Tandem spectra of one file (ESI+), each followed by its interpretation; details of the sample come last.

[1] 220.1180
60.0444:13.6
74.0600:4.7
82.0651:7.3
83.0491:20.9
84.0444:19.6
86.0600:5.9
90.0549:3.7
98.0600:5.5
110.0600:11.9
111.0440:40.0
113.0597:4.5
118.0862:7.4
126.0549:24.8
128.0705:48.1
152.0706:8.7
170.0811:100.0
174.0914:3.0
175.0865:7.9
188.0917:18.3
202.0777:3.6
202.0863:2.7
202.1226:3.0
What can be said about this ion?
Ion C9H18NO5+, likely [M+H]+ of C9H17NO5; structure open. Class: Organooxygen compounds. It comes off at 1.9 min.
Annotated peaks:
  188.0917 C8H14NO4+ (loss of CH4O)
  170.0811 C8H12NO3+ (loss of CH6O2)
  152.0706 C8H10NO2+ (loss of CH8O3)
  128.0705 C6H10NO2+ (loss of C3H8O3)
  126.0549 C6H8NO2+ (loss of C3H10O3)
  118.0862 C5H12NO2+ (loss of C4H6O3)
  113.0597 C6H9O2+ (loss of C3H9NO3)
  111.0440 C6H7O2+ (loss of C3H11NO3)
  110.0600 C6H8NO+ (loss of C3H10O4)
  98.0600 C5H8NO+ (loss of C4H10O4)
  86.0600 C4H8NO+ (loss of C5H10O4)
  84.0444 C4H6NO+ (loss of C5H12O4)
  83.0491 C5H7O+ (loss of C4H11NO4)
  82.0651 C5H8N+ (loss of C4H10O5)
  74.0600 C3H8NO+ (loss of C6H10O4)
  60.0444 C2H6NO+ (loss of C7H12O4)

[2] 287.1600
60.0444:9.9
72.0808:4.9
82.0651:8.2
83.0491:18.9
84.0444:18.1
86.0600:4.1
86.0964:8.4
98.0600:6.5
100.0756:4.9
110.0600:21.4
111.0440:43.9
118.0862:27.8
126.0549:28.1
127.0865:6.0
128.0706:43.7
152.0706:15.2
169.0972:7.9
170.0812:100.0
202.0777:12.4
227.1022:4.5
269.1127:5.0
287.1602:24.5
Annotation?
Ion formula C13H23N2O5+; adduct and structure open. It comes off at 2.1 min.
Annotated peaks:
  287.1602 C13H23N2O5+ (precursor)
  227.1022 C10H15N2O4+ (loss of C3H8O)
  170.0812 C8H12NO3+ (loss of C5H11NO2)
  169.0972 C8H13N2O2+ (loss of C5H10O3)
  152.0706 C8H10NO2+ (loss of C5H13NO3)
  128.0706 C6H10NO2+ (loss of C7H13NO3)
  127.0865 C6H11N2O+ (loss of C7H12O4)
  126.0549 C6H8NO2+ (loss of C7H15NO3)
  118.0862 C5H12NO2+ (loss of C8H11NO3)
  111.0440 C6H7O2+ (loss of C7H16N2O3)
  110.0600 C6H8NO+ (loss of C7H15NO4)
  100.0756 C5H10NO+ (loss of C8H13NO4)
  98.0600 C5H8NO+ (loss of C8H15NO4)
  86.0964 C5H12N+
  86.0600 C4H8NO+
  84.0444 C4H6NO+
  83.0491 C5H7O+
  82.0651 C5H8N+
  72.0808 C4H10N+
  60.0444 C2H6NO+

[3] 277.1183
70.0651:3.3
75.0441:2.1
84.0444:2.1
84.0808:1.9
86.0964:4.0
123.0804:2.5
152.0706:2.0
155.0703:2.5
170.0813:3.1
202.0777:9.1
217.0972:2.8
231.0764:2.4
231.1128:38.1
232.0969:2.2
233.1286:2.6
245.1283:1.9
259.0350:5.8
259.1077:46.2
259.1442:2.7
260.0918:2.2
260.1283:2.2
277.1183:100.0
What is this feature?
Ion formula C14H17N2O4+; adduct and structure open. It comes off at 2.1 min.
Annotated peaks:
  277.1183 C14H17N2O4+ (precursor)
  260.0918 C14H14NO4+ (loss of NH3)
  259.1077 C14H15N2O3+ (loss of H2O)
  233.1286 C13H17N2O2+ (loss of CO2)
  232.0969 C13H14NO3+ (loss of CH3NO)
  231.1128 C13H15N2O2+ (loss of CH2O2)
  231.0764 C12H11N2O3+ (loss of C2H6O)
  217.0972 C12H13N2O2+ (loss of C2H4O2)
  170.0813 C8H12NO3+ (loss of C6H5NO)
  155.0703 C8H11O3+ (loss of C6H6N2O)
  152.0706 C8H10NO2+ (loss of C6H7NO2)
  86.0964 C5H12N+ (loss of C9H5NO4)
  84.0808 C5H10N+ (loss of C9H7NO4)
  84.0444 C4H6NO+ (loss of C10H11NO3)
  75.0441 C3H7O2+
  70.0651 C4H8N+

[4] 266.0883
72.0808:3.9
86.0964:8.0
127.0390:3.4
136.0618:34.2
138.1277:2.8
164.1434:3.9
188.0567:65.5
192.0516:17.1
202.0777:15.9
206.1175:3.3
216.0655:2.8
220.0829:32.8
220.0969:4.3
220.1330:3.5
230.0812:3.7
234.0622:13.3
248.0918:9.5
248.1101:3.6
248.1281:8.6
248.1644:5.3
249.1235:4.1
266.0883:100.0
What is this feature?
Ion C10H12N5O4+, likely [M+H]+ of C10H11N5O4; structure open. Class: Carboxylic acids and derivatives. It comes off at 1.9 min.
Ranked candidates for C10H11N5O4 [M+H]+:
  COC(=O)CC(Nc1ncnc2nc[nH]c12)C(=O)O (in silico) 0.10
  2-(7H-purin-6-ylamino)pentanedioic acid, O=C(O)CCC(Nc1ncnc2nc[nH]c12)C(=O)O 0.04
  other 0.86
Annotated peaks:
  266.0883 C10H12N5O4+ (precursor)
  234.0622 C9H8N5O3+ (loss of CH4O)
  220.0829 C9H10N5O2+ (loss of CH2O2)
  192.0516 C7H6N5O2+ (loss of C3H6O2)
  188.0567 C8H6N5O+ (loss of C2H6O3)
  136.0618 C5H6N5+ (loss of C5H6O4)
  127.0390 C6H7O3+ (loss of C4H5N5O)

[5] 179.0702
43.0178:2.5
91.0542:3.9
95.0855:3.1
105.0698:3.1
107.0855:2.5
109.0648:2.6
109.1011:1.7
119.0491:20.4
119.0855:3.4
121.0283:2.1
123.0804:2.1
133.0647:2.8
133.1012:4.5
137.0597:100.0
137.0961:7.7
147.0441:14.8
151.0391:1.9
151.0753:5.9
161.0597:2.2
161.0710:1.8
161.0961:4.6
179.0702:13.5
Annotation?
Level 3: related to the [M+H]+ ion of a known compound, O=C1CCc2ccc(O)cc2O1, with +CH2 (+14.0157 Da). (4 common, 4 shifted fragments) That gives C10H10O3 ([M+H]+). The link is tentative. It comes off at 2.0 min.
Annotated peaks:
  179.0702 C10H11O3+ (precursor)
  161.0597 C10H9O2+ (loss of H2O)
  151.0753 C9H11O2+ (loss of CO)
  147.0441 C9H7O2+ (loss of CH4O)
  137.0597 C8H9O2+ (loss of C2H2O)
  133.0647 C9H9O+ (loss of CH2O2)
  119.0491 C8H7O+ (loss of C2H4O2)
  109.0648 C7H9O+ (loss of C3H2O2)
  105.0698 C8H9+ (loss of C2H2O3)

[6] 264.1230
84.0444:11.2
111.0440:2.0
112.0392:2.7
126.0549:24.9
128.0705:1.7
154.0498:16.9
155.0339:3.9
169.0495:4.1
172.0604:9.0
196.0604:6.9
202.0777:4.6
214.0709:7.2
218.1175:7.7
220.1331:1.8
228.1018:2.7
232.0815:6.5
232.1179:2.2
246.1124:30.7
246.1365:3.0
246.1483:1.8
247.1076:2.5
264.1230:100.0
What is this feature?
Ion formula C14H18NO4+; adduct and structure open. It comes off at 2.0 min.
Annotated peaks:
  264.1230 C14H18NO4+ (precursor)
  246.1124 C14H16NO3+ (loss of H2O)
  228.1018 C14H14NO2+ (loss of 2 H2O)
  220.1331 C13H18NO2+ (loss of CO2)
  218.1175 C13H16NO2+ (loss of CH2O2)
  196.0604 C9H10NO4+ (loss of C5H8)
  172.0604 C7H10NO4+ (loss of C7H8)
  169.0495 C8H9O4+ (loss of C6H9N)
  155.0339 C7H7O4+ (loss of C7H11N)
  154.0498 C7H8NO3+ (loss of C7H10O)
  128.0705 C6H10NO2+ (loss of C8H8O2)
  126.0549 C6H8NO2+ (loss of C8H10O2)
  112.0392 C5H6NO2+ (loss of C9H12O2)
  111.0440 C6H7O2+ (loss of C8H11NO2)
  84.0444 C4H6NO+ (loss of C10H12O3)

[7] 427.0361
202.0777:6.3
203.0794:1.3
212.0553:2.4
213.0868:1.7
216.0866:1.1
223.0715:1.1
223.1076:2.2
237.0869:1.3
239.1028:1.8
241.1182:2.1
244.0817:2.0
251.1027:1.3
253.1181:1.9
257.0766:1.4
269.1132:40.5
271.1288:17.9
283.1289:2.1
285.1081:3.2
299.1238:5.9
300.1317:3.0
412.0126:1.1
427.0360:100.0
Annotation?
Unassigned. It comes off at 2.1 min.

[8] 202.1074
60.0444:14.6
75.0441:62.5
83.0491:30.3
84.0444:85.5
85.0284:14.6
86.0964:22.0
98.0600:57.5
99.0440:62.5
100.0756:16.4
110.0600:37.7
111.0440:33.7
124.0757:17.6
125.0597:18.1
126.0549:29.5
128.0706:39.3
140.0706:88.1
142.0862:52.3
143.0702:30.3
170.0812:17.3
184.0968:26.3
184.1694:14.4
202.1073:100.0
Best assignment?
Ion formula C9H16NO4+; adduct and structure open. It comes off at 2.0 min.
Annotated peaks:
  202.1073 C9H16NO4+ (precursor)
  184.0968 C9H14NO3+ (loss of H2O)
  170.0812 C8H12NO3+ (loss of CH4O)
  143.0702 C7H11O3+ (loss of C2H5NO)
  142.0862 C7H12NO2+ (loss of C2H4O2)
  140.0706 C7H10NO2+ (loss of C2H6O2)
  128.0706 C6H10NO2+ (loss of C3H6O2)
  126.0549 C6H8NO2+ (loss of C3H8O2)
  125.0597 C7H9O2+ (loss of C2H7NO2)
  124.0757 C7H10NO+ (loss of C2H6O3)
  111.0440 C6H7O2+ (loss of C3H9NO2)
  110.0600 C6H8NO+ (loss of C3H8O3)
  100.0756 C5H10NO+ (loss of C4H6O3)
  99.0440 C5H7O2+ (loss of C4H9NO2)
  98.0600 C5H8NO+ (loss of C4H8O3)
  86.0964 C5H12N+ (loss of C4H4O4)
  85.0284 C4H5O2+ (loss of C5H11NO2)
  84.0444 C4H6NO+ (loss of C5H10O3)
  83.0491 C5H7O+ (loss of C4H9NO3)
  75.0441 C3H7O2+ (loss of C6H9NO2)
  60.0444 C2H6NO+ (loss of C7H10O3)

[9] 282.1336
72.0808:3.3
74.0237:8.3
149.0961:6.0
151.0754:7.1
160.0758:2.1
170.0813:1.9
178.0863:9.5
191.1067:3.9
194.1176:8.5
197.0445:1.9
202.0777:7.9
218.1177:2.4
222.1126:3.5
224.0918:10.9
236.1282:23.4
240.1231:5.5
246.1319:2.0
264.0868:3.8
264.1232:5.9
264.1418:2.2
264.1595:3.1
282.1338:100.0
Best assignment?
Ion C14H20NO5+, likely [M+H]+ of C14H19NO5; structure open. It comes off at 1.9 min.
Ranked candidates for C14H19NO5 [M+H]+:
  CC(=O)C=CC=C(C)C1CNC(C(=O)O)C1CC(=O)O (in silico) 0.22
  other 0.78
Annotated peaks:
  282.1338 C14H20NO5+ (precursor)
  264.1232 C14H18NO4+ (loss of H2O)
  240.1231 C12H18NO4+ (loss of C2H2O)
  236.1282 C13H18NO3+ (loss of CH2O2)
  224.0918 C11H14NO4+ (loss of C3H6O)
  222.1126 C12H16NO3+ (loss of C2H4O2)
  218.1177 C13H16NO2+ (loss of CH2O2 + H2O)
  197.0445 C9H9O5+ (loss of C5H11N)
  194.1176 C11H16NO2+ (loss of C3H4O3)
  191.1067 C12H15O2+ (loss of C2H5NO3)
  178.0863 C10H12NO2+ (loss of C4H8O3)
  170.0813 C8H12NO3+ (loss of C6H8O2)
  160.0758 C10H10NO+ (loss of C4H10O4)
  151.0754 C9H11O2+ (loss of C5H9NO3)
  149.0961 C10H13O+ (loss of C4H7NO4)
  74.0237 C2H4NO2+
  72.0808 C4H10N+

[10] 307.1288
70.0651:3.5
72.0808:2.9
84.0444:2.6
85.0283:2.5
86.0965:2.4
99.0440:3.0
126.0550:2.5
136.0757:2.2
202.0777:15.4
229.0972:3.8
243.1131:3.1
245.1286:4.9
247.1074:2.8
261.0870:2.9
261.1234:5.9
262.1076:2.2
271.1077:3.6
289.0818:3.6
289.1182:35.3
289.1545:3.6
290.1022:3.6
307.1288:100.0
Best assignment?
Ion formula C15H19N2O5+; adduct and structure open. It comes off at 2.0 min.
Annotated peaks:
  307.1288 C15H19N2O5+ (precursor)
  290.1022 C15H16NO5+ (loss of NH3)
  289.1182 C15H17N2O4+ (loss of H2O)
  271.1077 C15H15N2O3+ (loss of 2 H2O)
  262.1076 C14H16NO4+ (loss of CH3NO)
  261.1234 C14H17N2O3+ (loss of CH2O2)
  261.0870 C13H13N2O4+ (loss of C2H6O)
  247.1074 C13H15N2O3+ (loss of C2H4O2)
  245.1286 C14H17N2O2+ (loss of CH2O3)
  243.1131 C14H15N2O2+ (loss of CH2O2 + H2O)
  229.0972 C13H13N2O2+ (loss of C2H6O3)
  136.0757 C8H10NO+ (loss of C7H9NO4)
  126.0550 C6H8NO2+ (loss of C9H11NO3)
  99.0440 C5H7O2+
  86.0965 C5H12N+
  85.0283 C4H5O2+
  84.0444 C4H6NO+
  72.0808 C4H10N+
  70.0651 C4H8N+

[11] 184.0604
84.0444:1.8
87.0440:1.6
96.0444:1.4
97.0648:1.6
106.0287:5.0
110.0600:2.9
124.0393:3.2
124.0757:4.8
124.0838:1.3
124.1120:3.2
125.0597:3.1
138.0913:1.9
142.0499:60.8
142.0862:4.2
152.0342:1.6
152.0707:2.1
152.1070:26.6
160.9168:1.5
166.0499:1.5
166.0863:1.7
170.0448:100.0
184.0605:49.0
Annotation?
Ion C8H10NO4+, likely [M+H]+ of C8H9NO4; structure open. Class: Pyridines and derivatives. It comes off at 2.1 min.
Ranked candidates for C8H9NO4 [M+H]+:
  methyl 5-(dihydroxymethyl)pyridine-2-carboxylate, COC(=O)c1ccc(C(O)O)cn1 0.16
  other 0.84
Annotated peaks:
  184.0605 C8H10NO4+ (precursor)
  170.0448 C7H8NO4+ (loss of CH2)
  142.0499 C6H8NO3+ (loss of C2H2O)
  106.0287 C6H4NO+ (loss of C2H6O3)

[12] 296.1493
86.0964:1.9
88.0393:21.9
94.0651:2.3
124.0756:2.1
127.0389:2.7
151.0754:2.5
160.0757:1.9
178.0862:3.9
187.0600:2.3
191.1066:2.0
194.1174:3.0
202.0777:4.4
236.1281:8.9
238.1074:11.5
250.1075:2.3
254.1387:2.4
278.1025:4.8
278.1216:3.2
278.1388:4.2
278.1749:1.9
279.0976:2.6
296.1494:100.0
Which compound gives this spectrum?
Ion formula C15H22NO5+; adduct and structure open. It comes off at 1.9 min.
Annotated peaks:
  296.1494 C15H22NO5+ (precursor)
  278.1388 C15H20NO4+ (loss of H2O)
  254.1387 C13H20NO4+ (loss of C2H2O)
  250.1075 C13H16NO4+ (loss of C2H6O)
  238.1074 C12H16NO4+ (loss of C3H6O)
  236.1281 C13H18NO3+ (loss of C2H4O2)
  194.1174 C11H16NO2+ (loss of C4H6O3)
  191.1066 C12H15O2+ (loss of C3H7NO3)
  187.0600 C8H11O5+ (loss of C7H11N)
  178.0862 C10H12NO2+ (loss of C5H10O3)
  160.0757 C10H10NO+ (loss of C5H12O4)
  151.0754 C9H11O2+ (loss of C6H11NO3)
  127.0389 C6H7O3+ (loss of C9H15NO2)
  124.0756 C7H10NO+ (loss of C8H12O4)
  94.0651 C6H8N+
  88.0393 C3H6NO2+
  86.0964 C5H12N+

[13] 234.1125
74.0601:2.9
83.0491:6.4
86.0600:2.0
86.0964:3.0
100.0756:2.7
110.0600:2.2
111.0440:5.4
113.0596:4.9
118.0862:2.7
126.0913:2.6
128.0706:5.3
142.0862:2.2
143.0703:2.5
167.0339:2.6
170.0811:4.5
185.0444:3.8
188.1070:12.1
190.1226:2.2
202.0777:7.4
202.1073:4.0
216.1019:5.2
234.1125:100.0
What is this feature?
Ion formula C13H16NO3+; adduct and structure open. It comes off at 2.1 min.
Annotated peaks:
  234.1125 C13H16NO3+ (precursor)
  216.1019 C13H14NO2+ (loss of H2O)
  190.1226 C12H16NO+ (loss of CO2)
  188.1070 C12H14NO+ (loss of CH2O2)
  170.0811 C8H12NO3+ (loss of C5H4)
  143.0703 C7H11O3+ (loss of C6H5N)
  142.0862 C7H12NO2+ (loss of C6H4O)
  128.0706 C6H10NO2+ (loss of C7H6O)
  126.0913 C7H12NO+ (loss of C6H4O2)
  118.0862 C5H12NO2+ (loss of C8H4O)
  113.0596 C6H9O2+ (loss of C7H7NO)
  111.0440 C6H7O2+ (loss of C7H9NO)
  110.0600 C6H8NO+ (loss of C7H8O2)
  100.0756 C5H10NO+ (loss of C8H6O2)
  86.0964 C5H12N+ (loss of C8H4O3)
  86.0600 C4H8NO+ (loss of C9H8O2)
  83.0491 C5H7O+ (loss of C8H9NO2)
  74.0601 C3H8NO+ (loss of C10H8O2)

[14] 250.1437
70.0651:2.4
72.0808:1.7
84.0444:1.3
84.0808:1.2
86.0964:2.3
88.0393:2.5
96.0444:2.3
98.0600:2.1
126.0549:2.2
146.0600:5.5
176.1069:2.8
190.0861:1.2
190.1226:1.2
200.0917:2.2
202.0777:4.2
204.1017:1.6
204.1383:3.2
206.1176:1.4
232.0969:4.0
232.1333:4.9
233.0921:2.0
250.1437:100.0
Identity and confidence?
Ion formula C14H20NO3+; adduct and structure open. It comes off at 2.0 min.
Annotated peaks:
  250.1437 C14H20NO3+ (precursor)
  232.1333 C14H18NO2+ (loss of H2O)
  206.1176 C12H16NO2+ (loss of C2H4O)
  204.1383 C13H18NO+ (loss of CH2O2)
  204.1017 C12H14NO2+ (loss of C2H6O)
  190.1226 C12H16NO+ (loss of C2H4O2)
  190.0861 C11H12NO2+ (loss of C3H8O)
  176.1069 C11H14NO+ (loss of C3H6O2)
  146.0600 C9H8NO+ (loss of C5H12O2)
  126.0549 C6H8NO2+ (loss of C8H12O)
  98.0600 C5H8NO+ (loss of C9H12O2)
  96.0444 C5H6NO+ (loss of C9H14O2)
  88.0393 C3H6NO2+ (loss of C11H14O)
  86.0964 C5H12N+ (loss of C9H8O3)
  84.0808 C5H10N+ (loss of C9H10O3)
  84.0444 C4H6NO+ (loss of C10H14O2)
  72.0808 C4H10N+ (loss of C10H10O3)
  70.0651 C4H8N+ (loss of C10H12O3)

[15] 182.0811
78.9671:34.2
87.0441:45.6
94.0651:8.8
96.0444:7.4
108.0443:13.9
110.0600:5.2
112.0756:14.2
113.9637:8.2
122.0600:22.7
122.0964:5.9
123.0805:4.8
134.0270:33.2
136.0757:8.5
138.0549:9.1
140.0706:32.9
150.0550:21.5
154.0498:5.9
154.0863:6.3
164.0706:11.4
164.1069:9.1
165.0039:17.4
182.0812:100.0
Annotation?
Ion formula C9H12NO3+; adduct and structure open. It comes off at 1.8 min.
Annotated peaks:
  182.0812 C9H12NO3+ (precursor)
  164.0706 C9H10NO2+ (loss of H2O)
  154.0863 C8H12NO2+ (loss of CO)
  154.0498 C7H8NO3+ (loss of C2H4)
  150.0550 C8H8NO2+ (loss of CH4O)
  140.0706 C7H10NO2+ (loss of C2H2O)
  138.0549 C7H8NO2+ (loss of C2H4O)
  136.0757 C8H10NO+ (loss of CH2O2)
  122.0600 C7H8NO+ (loss of C2H4O2)
  112.0756 C6H10NO+ (loss of C3H2O2)
  110.0600 C6H8NO+ (loss of C3H4O2)
  108.0443 C6H6NO+ (loss of C3H6O2)
  96.0444 C5H6NO+ (loss of C4H6O2)
  94.0651 C6H8N+ (loss of C3H4O3)
  87.0441 C4H7O2+ (loss of C5H5NO)

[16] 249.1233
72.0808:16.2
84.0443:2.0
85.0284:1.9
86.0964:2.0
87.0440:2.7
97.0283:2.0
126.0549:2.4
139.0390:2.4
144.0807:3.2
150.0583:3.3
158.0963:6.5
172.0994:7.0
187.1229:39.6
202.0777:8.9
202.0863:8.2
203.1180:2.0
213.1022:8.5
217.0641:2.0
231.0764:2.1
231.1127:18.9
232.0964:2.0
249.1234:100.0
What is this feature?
Ion C13H17N2O3+, likely [M+H]+ of C13H16N2O3; structure open. It comes off at 1.8 min.
Annotated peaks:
  249.1234 C13H17N2O3+ (precursor)
  232.0964 C13H14NO3+ (loss of NH3)
  231.1127 C13H15N2O2+ (loss of H2O)
  213.1022 C13H13N2O+ (loss of 2 H2O)
  203.1180 C12H15N2O+ (loss of CH2O2)
  187.1229 C12H15N2+ (loss of CH2O3)
  172.0994 C11H12N2+•
  158.0963 C11H12N+ (loss of C2H5NO3)
  144.0807 C10H10N+ (loss of C3H7NO3)
  139.0390 C7H7O3+ (loss of C6H10N2)
  126.0549 C6H8NO2+ (loss of C7H9NO)
  97.0283 C5H5O2+ (loss of C8H12N2O)
  87.0440 C4H7O2+ (loss of C9H10N2O)
  86.0964 C5H12N+ (loss of C8H5NO3)
  85.0284 C4H5O2+ (loss of C9H12N2O)
  84.0443 C4H6NO+ (loss of C9H11NO2)
  72.0808 C4H10N+ (loss of C9H7NO3)

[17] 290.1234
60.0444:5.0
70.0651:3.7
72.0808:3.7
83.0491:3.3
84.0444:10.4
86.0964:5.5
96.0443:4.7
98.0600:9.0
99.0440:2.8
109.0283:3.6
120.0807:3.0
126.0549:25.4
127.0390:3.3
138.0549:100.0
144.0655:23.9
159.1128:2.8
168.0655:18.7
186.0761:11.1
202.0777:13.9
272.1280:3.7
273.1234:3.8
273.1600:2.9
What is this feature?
Ion formula C12H20NO7+; adduct and structure open. It comes off at 2.0 min.
Ranked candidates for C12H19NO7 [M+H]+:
  C=C(C)C(=O)OC1OC(CO)C(O)C(O)C1NC(C)=O 0.13
  CC(=O)N(C(=O)C1CC1)C1C(O)OC(CO)C(O)C1O (in silico) 0.04
  C=C(C)C(=O)OCC1OC(O)C(NC(C)=O)C(O)C1O 0.03
  other 0.80
Annotated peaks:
  186.0761 C8H12NO4+ (loss of C4H8O3)
  168.0655 C8H10NO3+ (loss of C4H10O4)
  144.0655 C6H10NO3+ (loss of C6H10O4)
  138.0549 C7H8NO2+ (loss of C5H12O5)
  126.0549 C6H8NO2+ (loss of C6H12O5)
  98.0600 C5H8NO+ (loss of C7H12O6)
  96.0443 C5H6NO+ (loss of C7H14O6)
  86.0964 C5H12N+
  84.0444 C4H6NO+
  60.0444 C2H6NO+

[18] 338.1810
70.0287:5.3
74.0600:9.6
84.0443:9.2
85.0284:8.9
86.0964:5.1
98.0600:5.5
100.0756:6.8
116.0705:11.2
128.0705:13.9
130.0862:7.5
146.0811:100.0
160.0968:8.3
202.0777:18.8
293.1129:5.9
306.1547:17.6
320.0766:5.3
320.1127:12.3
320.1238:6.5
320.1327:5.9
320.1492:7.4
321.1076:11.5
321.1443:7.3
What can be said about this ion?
Ion C14H28NO8+, likely [M+H]+ of C14H27NO8; structure open. Class: Organooxygen compounds. It comes off at 2.1 min.
Annotated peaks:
  306.1547 C13H24NO7+ (loss of CH4O)
  160.0968 C7H14NO3+ (loss of C7H14O5)
  146.0811 C6H12NO3+ (loss of C8H16O5)
  130.0862 C6H12NO2+
  128.0705 C6H10NO2+
  116.0705 C5H10NO2+
  100.0756 C5H10NO+
  98.0600 C5H8NO+
  86.0964 C5H12N+
  85.0284 C4H5O2+
  84.0443 C4H6NO+
  74.0600 C3H8NO+
  70.0287 C3H4NO+

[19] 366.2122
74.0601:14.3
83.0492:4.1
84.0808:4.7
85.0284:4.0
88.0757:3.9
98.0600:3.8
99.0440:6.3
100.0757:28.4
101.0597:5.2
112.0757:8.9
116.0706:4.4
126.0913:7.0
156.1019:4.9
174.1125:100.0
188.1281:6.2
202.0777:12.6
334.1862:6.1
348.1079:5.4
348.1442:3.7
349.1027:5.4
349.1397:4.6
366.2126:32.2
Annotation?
Ion C16H32NO8+, likely [M+H]+ of C16H31NO8; structure open. It comes off at 2.1 min.
Annotated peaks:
  366.2126 C16H32NO8+ (precursor)
  334.1862 C15H28NO7+ (loss of CH4O)
  188.1281 C9H18NO3+ (loss of C7H14O5)
  174.1125 C8H16NO3+ (loss of C8H16O5)
  156.1019 C8H14NO2+
  126.0913 C7H12NO+
  116.0706 C5H10NO2+
  112.0757 C6H10NO+
  101.0597 C5H9O2+
  100.0757 C5H10NO+
  99.0440 C5H7O2+
  85.0284 C4H5O2+
  84.0808 C5H10N+
  83.0492 C5H7O+
  74.0601 C3H8NO+

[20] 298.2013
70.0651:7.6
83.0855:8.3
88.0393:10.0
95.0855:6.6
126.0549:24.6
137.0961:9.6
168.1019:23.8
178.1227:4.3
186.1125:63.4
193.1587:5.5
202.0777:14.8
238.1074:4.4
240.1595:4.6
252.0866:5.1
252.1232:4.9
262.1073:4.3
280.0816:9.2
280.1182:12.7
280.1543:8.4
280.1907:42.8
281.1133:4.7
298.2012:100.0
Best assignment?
Ion C16H28NO4+, likely [M+H]+ of C16H27NO4; structure open. It comes off at 2.1 min.
Annotated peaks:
  298.2012 C16H28NO4+ (precursor)
  280.1907 C16H26NO3+ (loss of H2O)
  240.1595 C13H22NO3+ (loss of C3H6O)
  193.1587 C13H21O+ (loss of C3H7NO3)
  186.1125 C9H16NO3+ (loss of C7H12O)
  178.1227 C11H16NO+ (loss of C5H12O3)
  168.1019 C9H14NO2+ (loss of C7H14O2)
  137.0961 C9H13O+ (loss of C7H15NO3)
  126.0549 C6H8NO2+ (loss of C10H20O2)
  95.0855 C7H11+
  88.0393 C3H6NO2+
  83.0855 C6H11+
  70.0651 C4H8N+

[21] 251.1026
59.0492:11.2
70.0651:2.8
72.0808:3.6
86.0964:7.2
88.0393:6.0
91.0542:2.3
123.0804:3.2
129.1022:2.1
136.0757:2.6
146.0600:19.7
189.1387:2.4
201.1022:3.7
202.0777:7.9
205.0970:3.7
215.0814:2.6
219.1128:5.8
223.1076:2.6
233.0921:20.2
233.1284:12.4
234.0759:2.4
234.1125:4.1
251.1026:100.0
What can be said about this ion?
Ion formula C12H15N2O4+; adduct and structure open. It comes off at 2.1 min.
Annotated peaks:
  251.1026 C12H15N2O4+ (precursor)
  234.0759 C12H12NO4+ (loss of NH3)
  233.0921 C12H13N2O3+ (loss of H2O)
  223.1076 C11H15N2O3+ (loss of CO)
  215.0814 C12H11N2O2+ (loss of 2 H2O)
  205.0970 C11H13N2O2+ (loss of CH2O2)
  146.0600 C9H8NO+ (loss of C3H7NO3)
  136.0757 C8H10NO+ (loss of C4H5NO3)
  91.0542 C7H7+ (loss of C5H8N2O4)
  88.0393 C3H6NO2+ (loss of C9H9NO2)
  72.0808 C4H10N+ (loss of C8H5NO4)
  70.0651 C4H8N+ (loss of C8H7NO4)
  59.0492 C3H7O+ (loss of C9H8N2O3)

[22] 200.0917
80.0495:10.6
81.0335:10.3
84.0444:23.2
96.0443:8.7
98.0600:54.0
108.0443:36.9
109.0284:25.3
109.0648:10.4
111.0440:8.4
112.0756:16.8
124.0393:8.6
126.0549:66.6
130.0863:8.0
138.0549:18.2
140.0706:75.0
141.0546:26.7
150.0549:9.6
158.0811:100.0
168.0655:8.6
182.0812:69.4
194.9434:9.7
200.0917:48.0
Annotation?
Ion formula C9H14NO4+; adduct and structure open. It comes off at 1.8 min.
Annotated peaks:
  200.0917 C9H14NO4+ (precursor)
  182.0812 C9H12NO3+ (loss of H2O)
  168.0655 C8H10NO3+ (loss of CH4O)
  158.0811 C7H12NO3+ (loss of C2H2O)
  150.0549 C8H8NO2+ (loss of CH6O2)
  141.0546 C7H9O3+ (loss of C2H5NO)
  140.0706 C7H10NO2+ (loss of C2H4O2)
  138.0549 C7H8NO2+ (loss of C2H6O2)
  130.0863 C6H12NO2+ (loss of C3H2O2)
  126.0549 C6H8NO2+ (loss of C3H6O2)
  124.0393 C6H6NO2+ (loss of C3H8O2)
  112.0756 C6H10NO+ (loss of C3H4O3)
  111.0440 C6H7O2+ (loss of C3H7NO2)
  109.0648 C7H9O+ (loss of C2H5NO3)
  109.0284 C6H5O2+ (loss of C3H9NO2)
  108.0443 C6H6NO+ (loss of C3H8O3)
  98.0600 C5H8NO+ (loss of C4H6O3)
  96.0443 C5H6NO+ (loss of C4H8O3)
  84.0444 C4H6NO+ (loss of C5H8O3)
  81.0335 C5H5O+ (loss of C4H9NO3)
  80.0495 C5H6N+ (loss of C4H8O4)

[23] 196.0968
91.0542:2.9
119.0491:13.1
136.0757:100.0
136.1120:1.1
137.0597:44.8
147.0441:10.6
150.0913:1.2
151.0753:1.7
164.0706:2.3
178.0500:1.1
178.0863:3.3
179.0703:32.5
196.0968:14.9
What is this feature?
Neutral formula C10H13NO3 ([M+H]+); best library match Tyrosine methyl ester, SMILES COC(=O)C(N)Cc1ccc(O)cc1. It comes off at 2.0 min.
Annotated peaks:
  196.0968 C10H14NO3+ (precursor)
  179.0703 C10H11O3+ (loss of NH3)
  151.0753 C9H11O2+ (loss of CH3NO)
  147.0441 C9H7O2+ (loss of CH7NO)
  137.0597 C8H9O2+ (loss of C2H5NO)
  136.0757 C8H10NO+ tyrosine immonium
  119.0491 C8H7O+ (loss of C2H7NO2)
  91.0542 C7H7+ benzyl/tropylium

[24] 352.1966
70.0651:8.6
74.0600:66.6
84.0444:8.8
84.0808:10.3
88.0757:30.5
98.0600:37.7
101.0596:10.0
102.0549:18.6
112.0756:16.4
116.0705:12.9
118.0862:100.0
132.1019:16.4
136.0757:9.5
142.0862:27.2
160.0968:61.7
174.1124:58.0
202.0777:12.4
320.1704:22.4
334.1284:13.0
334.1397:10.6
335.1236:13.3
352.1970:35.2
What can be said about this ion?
Ion C15H30NO8+, likely [M+H]+ of C15H29NO8; structure open. It comes off at 2.0 min.
Annotated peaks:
  352.1970 C15H30NO8+ (precursor)
  320.1704 C14H26NO7+ (loss of CH4O)
  174.1124 C8H16NO3+ (loss of C7H14O5)
  160.0968 C7H14NO3+ (loss of C8H16O5)
  142.0862 C7H12NO2+
  136.0757 C8H10NO+
  132.1019 C6H14NO2+
  118.0862 C5H12NO2+
  116.0705 C5H10NO2+
  112.0756 C6H10NO+
  102.0549 C4H8NO2+
  101.0596 C5H9O2+
  98.0600 C5H8NO+
  88.0757 C4H10NO+
  84.0808 C5H10N+
  84.0444 C4H6NO+
  74.0600 C3H8NO+
  70.0651 C4H8N+

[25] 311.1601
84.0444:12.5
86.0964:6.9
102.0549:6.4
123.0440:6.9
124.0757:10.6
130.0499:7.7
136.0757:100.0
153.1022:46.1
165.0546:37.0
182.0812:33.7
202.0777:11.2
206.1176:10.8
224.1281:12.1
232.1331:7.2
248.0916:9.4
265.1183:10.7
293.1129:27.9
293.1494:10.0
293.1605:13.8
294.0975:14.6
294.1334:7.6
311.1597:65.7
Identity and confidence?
Unassigned. It comes off at 1.9 min.

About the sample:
Mass spectrometer: Orbitrap Exploris 120
Preparation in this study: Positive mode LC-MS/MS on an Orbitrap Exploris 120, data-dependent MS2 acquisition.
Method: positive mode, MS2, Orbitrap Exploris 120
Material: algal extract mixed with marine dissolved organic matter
Title: DOM Interlab LCMS Study - Lab 19
Tags: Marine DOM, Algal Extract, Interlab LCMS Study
